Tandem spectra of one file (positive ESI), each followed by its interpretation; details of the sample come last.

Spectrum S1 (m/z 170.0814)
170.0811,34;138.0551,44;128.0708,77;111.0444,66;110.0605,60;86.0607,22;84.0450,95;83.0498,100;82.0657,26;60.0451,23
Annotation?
Ion formula C8H12NO3+; adduct and structure open. Eluted at 80 s.
Fragment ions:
- m/z 60.0451 C2H6NO+
- m/z 82.0657 C5H8N+ (loss of C3H4O3)
- m/z 83.0498 C5H7O+ (loss of C3H5NO2)
- m/z 84.0450 C4H6NO+ (loss of C4H6O2)
- m/z 86.0607 C4H8NO+ (loss of C4H4O2)
- m/z 110.0605 C6H8NO+ (loss of C2H4O2)
- m/z 111.0444 C6H7O2+ (loss of C2H5NO)
- m/z 128.0708 C6H10NO2+ (loss of C2H2O)
- m/z 138.0551 C7H8NO2+ (loss of CH4O)
- m/z 170.0811 C8H12NO3+ (precursor)

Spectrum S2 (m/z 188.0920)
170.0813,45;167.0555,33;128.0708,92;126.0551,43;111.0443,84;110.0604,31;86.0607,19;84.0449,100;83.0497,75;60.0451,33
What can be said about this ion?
Ion formula C8H14NO4+; adduct and structure open. Likely class: Organooxygen compounds. Eluted at 81 s.
Fragment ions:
- m/z 60.0451 C2H6NO+
- m/z 83.0497 C5H7O+
- m/z 84.0449 C4H6NO+
- m/z 86.0607 C4H8NO+
- m/z 110.0604 C6H8NO+ (loss of C2H6O3)
- m/z 111.0443 C6H7O2+ (loss of C2H7NO2)
- m/z 126.0551 C6H8NO2+ (loss of C2H6O2)
- m/z 128.0708 C6H10NO2+ (loss of C2H4O2)
- m/z 170.0813 C8H12NO3+ (loss of H2O)

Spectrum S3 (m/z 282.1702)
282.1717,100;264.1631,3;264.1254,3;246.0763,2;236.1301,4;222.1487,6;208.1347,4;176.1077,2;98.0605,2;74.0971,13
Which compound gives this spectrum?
Ion C15H24NO4+, likely [M+H]+ of C15H23NO4; structure open. Likely class: Benzene and substituted derivatives. Eluted at 81 s.
Fragment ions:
- m/z 74.0971 C4H12N+
- m/z 98.0605 C5H8NO+
- m/z 176.1077 C11H14NO+
- m/z 208.1347 C12H18NO2+ (loss of C3H6O2)
- m/z 222.1487 C13H20NO2+ (loss of C2H4O2)
- m/z 282.1717 C15H24NO4+ (precursor)
Structure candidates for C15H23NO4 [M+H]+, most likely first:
- ethyl 4-[bis(2-hydroxypropyl)amino]benzoate, CCOC(=O)c1ccc(N(CC(C)O)CC(C)O)cc1: 0.49
- 11-azaartemisinin, CC1CCC2C(C)C(O)=NC3OC4(C)CCC1C32OO4: 0.06
- CCOc1ccc(OCC)c(C(O)C(C)NC(C)=O)c1 (in silico): 0.03
- other: 0.42

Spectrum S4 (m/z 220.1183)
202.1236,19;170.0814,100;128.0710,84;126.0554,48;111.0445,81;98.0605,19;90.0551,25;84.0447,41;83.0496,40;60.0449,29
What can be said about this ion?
Ion C9H18NO5+, likely [M+H]+ of C9H17NO5; structure open. Likely class: Organooxygen compounds. Eluted at 82 s.
Fragment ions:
- m/z 60.0449 C2H6NO+
- m/z 83.0496 C5H7O+
- m/z 84.0447 C4H6NO+
- m/z 90.0551 C3H8NO2+
- m/z 98.0605 C5H8NO+
- m/z 111.0445 C6H7O2+
- m/z 126.0554 C6H8NO2+ (loss of C3H10O3)
- m/z 128.0710 C6H10NO2+ (loss of C3H8O3)
- m/z 170.0814 C8H12NO3+ (loss of CH6O2)

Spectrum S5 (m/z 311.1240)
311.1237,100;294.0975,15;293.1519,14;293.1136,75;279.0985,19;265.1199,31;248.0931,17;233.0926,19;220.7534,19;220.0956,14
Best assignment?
Ion C14H19N2O6+, likely [M+H]+ of C14H18N2O6; structure open. Eluted at 83 s.
Fragment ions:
- m/z 233.0926 C12H13N2O3+ (loss of C2H6O3)
- m/z 248.0931 C13H14NO4+ (loss of CH5NO2)
- m/z 265.1199 C13H17N2O4+ (loss of CH2O2)
- m/z 279.0985 C13H15N2O5+ (loss of CH4O)
- m/z 293.1136 C14H17N2O5+ (loss of H2O)
- m/z 294.0975 C14H16NO6+ (loss of NH3)
- m/z 311.1237 C14H19N2O6+ (precursor)
Structure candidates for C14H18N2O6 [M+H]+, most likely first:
- NC(=O)CCC(NC(Cc1ccc(O)cc1)C(=O)O)C(=O)O: 0.45
- O=C(O)CCCCN=CC=C1C=C(C(=O)O)NC(C(=O)O)C1: 0.07
- Glutamyltyrosine, NC(CCC(=O)NC(Cc1ccc(O)cc1)C(=O)O)C(=O)O: 0.06
- Valine-betaxanthin, CC(C)C(N=CC=C1C=C(C(=O)O)NC(C(=O)O)C1)C(=O)O: 0.06
- NC(Cc1ccc(O)cc1C(=O)C(N)CCC(=O)O)C(=O)O: 0.05
- other: 0.31

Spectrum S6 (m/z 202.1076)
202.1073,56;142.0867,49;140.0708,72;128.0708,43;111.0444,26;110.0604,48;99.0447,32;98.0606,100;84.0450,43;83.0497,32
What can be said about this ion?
Ion formula C9H16NO4+; adduct and structure open. Eluted at 85 s.
Fragment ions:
- m/z 83.0497 C5H7O+
- m/z 84.0450 C4H6NO+
- m/z 98.0606 C5H8NO+
- m/z 99.0447 C5H7O2+
- m/z 110.0604 C6H8NO+ (loss of C3H8O3)
- m/z 111.0444 C6H7O2+ (loss of C3H9NO2)
- m/z 128.0708 C6H10NO2+ (loss of C3H6O2)
- m/z 140.0708 C7H10NO2+ (loss of C2H6O2)
- m/z 142.0867 C7H12NO2+ (loss of C2H4O2)
- m/z 202.1073 C9H16NO4+ (precursor)

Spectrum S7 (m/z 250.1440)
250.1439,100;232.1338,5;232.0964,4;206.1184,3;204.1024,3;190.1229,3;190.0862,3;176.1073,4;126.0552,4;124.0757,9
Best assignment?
Ion formula C14H20NO3+; adduct and structure open. Eluted at 86 s.
Fragment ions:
- m/z 124.0757 C7H10NO+
- m/z 126.0552 C6H8NO2+
- m/z 176.1073 C11H14NO+ (loss of C3H6O2)
- m/z 190.0862 C11H12NO2+ (loss of C3H8O)
- m/z 190.1229 C12H16NO+ (loss of C2H4O2)
- m/z 204.1024 C12H14NO2+ (loss of C2H6O)
- m/z 206.1184 C12H16NO2+ (loss of C2H4O)
- m/z 232.1338 C14H18NO2+ (loss of H2O)
- m/z 250.1439 C14H20NO3+ (precursor)

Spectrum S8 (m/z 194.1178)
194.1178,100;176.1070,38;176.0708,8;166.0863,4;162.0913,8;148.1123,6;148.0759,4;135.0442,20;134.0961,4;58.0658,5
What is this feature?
Ion formula C11H16NO2+; adduct and structure open. Eluted at 86 s.
Fragment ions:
- m/z 58.0658 C3H8N+
- m/z 134.0961 C9H12N+ (loss of C2H4O2)
- m/z 135.0442 C8H7O2+ (loss of C3H9N)
- m/z 148.0759 C9H10NO+ (loss of C2H6O)
- m/z 148.1123 C10H14N+ (loss of CH2O2)
- m/z 162.0913 C10H12NO+ (loss of CH4O)
- m/z 166.0863 C9H12NO2+ (loss of C2H4)
- m/z 176.1070 C11H14NO+ (loss of H2O)
- m/z 194.1178 C11H16NO2+ (precursor)

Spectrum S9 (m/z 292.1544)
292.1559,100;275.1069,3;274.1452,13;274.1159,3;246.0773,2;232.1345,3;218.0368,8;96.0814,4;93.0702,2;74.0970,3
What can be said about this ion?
Ion formula C16H22NO4+; adduct and structure open. Eluted at 88 s.
Fragment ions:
- m/z 74.0970 C4H12N+
- m/z 93.0702 C7H9+
- m/z 96.0814 C6H10N+
- m/z 232.1345 C14H18NO2+ (loss of C2H4O2)
- m/z 274.1452 C16H20NO3+ (loss of H2O)
- m/z 292.1559 C16H22NO4+ (precursor)

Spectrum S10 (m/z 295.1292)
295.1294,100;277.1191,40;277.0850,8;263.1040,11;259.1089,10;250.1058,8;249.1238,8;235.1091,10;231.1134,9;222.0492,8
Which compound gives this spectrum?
Ion formula C14H19N2O5+; adduct and structure open. Eluted at 93 s.
Fragment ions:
- m/z 231.1134 C13H15N2O2+ (loss of CH2O2 + H2O)
- m/z 235.1091 C12H15N2O3+ (loss of C2H4O2)
- m/z 249.1238 C13H17N2O3+ (loss of CH2O2)
- m/z 259.1089 C14H15N2O3+ (loss of 2 H2O)
- m/z 263.1040 C13H15N2O4+ (loss of CH4O)
- m/z 277.1191 C14H17N2O4+ (loss of H2O)
- m/z 295.1294 C14H19N2O5+ (precursor)

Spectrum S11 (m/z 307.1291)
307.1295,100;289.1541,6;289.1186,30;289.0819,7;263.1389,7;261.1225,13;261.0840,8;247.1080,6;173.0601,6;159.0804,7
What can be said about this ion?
Ion formula C15H19N2O5+; adduct and structure open. Eluted at 94 s.
Fragment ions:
- m/z 159.0804 C11H11O+
- m/z 173.0601 C11H9O2+
- m/z 247.1080 C13H15N2O3+ (loss of C2H4O2)
- m/z 289.1186 C15H17N2O4+ (loss of H2O)
- m/z 307.1295 C15H19N2O5+ (precursor)

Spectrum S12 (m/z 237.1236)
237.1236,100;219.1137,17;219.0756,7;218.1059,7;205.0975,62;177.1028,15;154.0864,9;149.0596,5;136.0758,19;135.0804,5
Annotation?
Ion formula C12H17N2O3+; adduct and structure open. Eluted at 95 s.
Fragment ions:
- m/z 135.0804 C9H11O+
- m/z 136.0758 C8H10NO+
- m/z 149.0596 C9H9O2+ (loss of C3H8N2O)
- m/z 154.0864 C8H12NO2+ (loss of C4H5NO)
- m/z 177.1028 C10H13N2O+ (loss of C2H4O2)
- m/z 205.0975 C11H13N2O2+ (loss of CH4O)
- m/z 218.1059 C12H14N2O2+•
- m/z 219.1137 C12H15N2O2+ (loss of H2O)
- m/z 237.1236 C12H17N2O3+ (precursor)

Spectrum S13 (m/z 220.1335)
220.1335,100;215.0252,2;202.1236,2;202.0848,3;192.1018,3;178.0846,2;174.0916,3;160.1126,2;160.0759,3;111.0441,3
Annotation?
Ion formula C13H18NO2+; adduct and structure open. Eluted at 97 s.
Fragment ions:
- m/z 111.0441 C6H7O2+
- m/z 160.0759 C10H10NO+ (loss of C3H8O)
- m/z 160.1126 C11H14N+ (loss of C2H4O2)
- m/z 174.0916 C11H12NO+ (loss of C2H6O)
- m/z 192.1018 C11H14NO2+ (loss of C2H4)
- m/z 202.1236 C13H16NO+ (loss of H2O)
- m/z 220.1335 C13H18NO2+ (precursor)

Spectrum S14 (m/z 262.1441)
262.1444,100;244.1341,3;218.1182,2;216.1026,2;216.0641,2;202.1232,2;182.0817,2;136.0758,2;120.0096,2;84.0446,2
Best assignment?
Ion C15H20NO3+, likely [M+H]+ of C15H19NO3; structure open. Eluted at 99 s.
Fragment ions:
- m/z 84.0446 C4H6NO+
- m/z 136.0758 C8H10NO+
- m/z 182.0817 C9H12NO3+ (loss of C6H8)
- m/z 202.1232 C13H16NO+ (loss of C2H4O2)
- m/z 216.1026 C13H14NO2+ (loss of C2H6O)
- m/z 218.1182 C13H16NO2+ (loss of C2H4O)
- m/z 244.1341 C15H18NO2+ (loss of H2O)
- m/z 262.1444 C15H20NO3+ (precursor)

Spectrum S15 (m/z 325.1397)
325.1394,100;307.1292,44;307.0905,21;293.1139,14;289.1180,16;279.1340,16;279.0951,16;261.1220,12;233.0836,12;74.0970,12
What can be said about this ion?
Ion formula C15H21N2O6+; adduct and structure open. Eluted at 102 s.
Fragment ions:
- m/z 74.0970 C4H12N+
- m/z 279.1340 C14H19N2O4+ (loss of CH2O2)
- m/z 293.1139 C14H17N2O5+ (loss of CH4O)
- m/z 307.1292 C15H19N2O5+ (loss of H2O)
- m/z 325.1394 C15H21N2O6+ (precursor)

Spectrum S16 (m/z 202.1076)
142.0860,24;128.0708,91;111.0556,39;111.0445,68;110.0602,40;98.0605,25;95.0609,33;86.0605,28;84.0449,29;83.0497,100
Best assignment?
Ion formula C9H16NO4+; adduct and structure open. Eluted at 102 s.
Fragment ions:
- m/z 83.0497 C5H7O+
- m/z 84.0449 C4H6NO+
- m/z 86.0605 C4H8NO+
- m/z 98.0605 C5H8NO+
- m/z 110.0602 C6H8NO+ (loss of C3H8O3)
- m/z 111.0445 C6H7O2+ (loss of C3H9NO2)
- m/z 128.0708 C6H10NO2+ (loss of C3H6O2)
- m/z 142.0860 C7H12NO2+ (loss of C2H4O2)

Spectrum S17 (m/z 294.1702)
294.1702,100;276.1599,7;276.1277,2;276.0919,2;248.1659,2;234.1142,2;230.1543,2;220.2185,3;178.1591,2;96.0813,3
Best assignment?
Ion formula C16H24NO4+; adduct and structure open. Eluted at 104 s.
Fragment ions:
- m/z 96.0813 C6H10N+
- m/z 178.1591 C12H20N+
- m/z 230.1543 C15H20NO+ (loss of CH2O2 + H2O)
- m/z 234.1142 C13H16NO3+ (loss of C3H8O)
- m/z 248.1659 C15H22NO2+ (loss of CH2O2)
- m/z 276.1599 C16H22NO3+ (loss of H2O)
- m/z 294.1702 C16H24NO4+ (precursor)

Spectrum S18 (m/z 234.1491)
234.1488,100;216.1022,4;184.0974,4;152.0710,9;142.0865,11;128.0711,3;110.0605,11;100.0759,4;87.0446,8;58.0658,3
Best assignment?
Ion formula C14H20NO2+; adduct and structure open. Eluted at 105 s.
Fragment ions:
- m/z 58.0658 C3H8N+
- m/z 87.0446 C4H7O2+
- m/z 100.0759 C5H10NO+
- m/z 110.0605 C6H8NO+
- m/z 128.0711 C6H10NO2+
- m/z 142.0865 C7H12NO2+ (loss of C7H8)
- m/z 152.0710 C8H10NO2+ (loss of C6H10)
- m/z 234.1488 C14H20NO2+ (precursor)

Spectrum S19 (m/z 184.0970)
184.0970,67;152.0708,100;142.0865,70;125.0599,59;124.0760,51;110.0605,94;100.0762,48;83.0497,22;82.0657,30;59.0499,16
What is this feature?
Ion formula C9H14NO3+; adduct and structure open. Eluted at 107 s.
Fragment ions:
- m/z 59.0499 C3H7O+
- m/z 82.0657 C5H8N+
- m/z 83.0497 C5H7O+
- m/z 100.0762 C5H10NO+ (loss of C4H4O2)
- m/z 110.0605 C6H8NO+ (loss of C3H6O2)
- m/z 124.0760 C7H10NO+ (loss of C2H4O2)
- m/z 125.0599 C7H9O2+ (loss of C2H5NO)
- m/z 142.0865 C7H12NO2+ (loss of C2H2O)
- m/z 152.0708 C8H10NO2+ (loss of CH4O)
- m/z 184.0970 C9H14NO3+ (precursor)

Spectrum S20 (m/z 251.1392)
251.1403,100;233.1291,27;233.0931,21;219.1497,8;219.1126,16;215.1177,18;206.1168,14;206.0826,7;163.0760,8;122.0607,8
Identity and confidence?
Ion formula C13H19N2O3+; adduct and structure open. Eluted at 108 s.
Fragment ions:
- m/z 122.0607 C7H8NO+
- m/z 163.0760 C10H11O2+ (loss of C3H8N2O)
- m/z 206.0826 C11H12NO3+ (loss of C2H7N)
- m/z 215.1177 C13H15N2O+ (loss of 2 H2O)
- m/z 233.1291 C13H17N2O2+ (loss of H2O)
- m/z 251.1403 C13H19N2O3+ (precursor)
Structure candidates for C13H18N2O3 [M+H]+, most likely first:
- Cladosin C (major tautomer), CC(C)=C1NC(=O)C(C(=N)C=CCC(C)O)=C1O: 0.10
- other: 0.90

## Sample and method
Source given for the study: environmental samples
Instrument: Q Exactive HF
Preparation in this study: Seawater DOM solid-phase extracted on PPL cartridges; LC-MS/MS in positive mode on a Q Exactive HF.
Method: LC-MS/MS positive mode, Q Exactive HF
Material: seawater dissolved organic matter
Extract: PPL solid-phase extraction
Setting: ocean cast 67
Title: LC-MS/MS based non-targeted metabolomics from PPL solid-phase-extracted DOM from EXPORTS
